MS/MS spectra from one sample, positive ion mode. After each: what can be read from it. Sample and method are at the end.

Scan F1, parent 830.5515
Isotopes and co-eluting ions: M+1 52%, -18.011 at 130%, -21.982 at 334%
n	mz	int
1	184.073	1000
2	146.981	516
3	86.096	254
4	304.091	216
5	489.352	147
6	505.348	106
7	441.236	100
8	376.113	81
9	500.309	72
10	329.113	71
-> Unassigned. It comes off at 667 s.

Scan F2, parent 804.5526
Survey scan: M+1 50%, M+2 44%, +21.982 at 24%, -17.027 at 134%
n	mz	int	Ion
1	184.073	1000	C5H15NO4P+
2	86.096	96	C5H12N+
3	125.000	45	C2H6O4P+
4	60.081	19
5	104.107	11
-> [M+H]+ of PC 38:7, C46H78NO8P (rule-based lipid annotation). It comes off at 667 s.

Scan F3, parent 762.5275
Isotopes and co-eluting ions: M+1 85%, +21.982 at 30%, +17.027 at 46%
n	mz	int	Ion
1	577.518	1000	C37H69O4+
2	95.085	296	C7H11+
3	81.070	229	C6H9+
4	57.070	213	C4H9+
5	71.085	183	C5H11+
6	121.101	180	C9H13+
7	109.101	152	C8H13+
8	341.303	147	C21H41O3+
9	69.070	143	C5H9+
10	97.101	141	C7H13+
-> Lipid: PS 34:1 (C40H76NO10P, [M+H]+). It comes off at 668 s.

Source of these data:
Source: Homo sapiens
Instrument: Thermo Q Exactive Orbitrap
Sample metadata: strain: A549; treatment: 13C3 serine tracer; time: 24 hours; method: reversed phase C18, positive mode; material: lung cancer cells; genotype: wild type
Dataset: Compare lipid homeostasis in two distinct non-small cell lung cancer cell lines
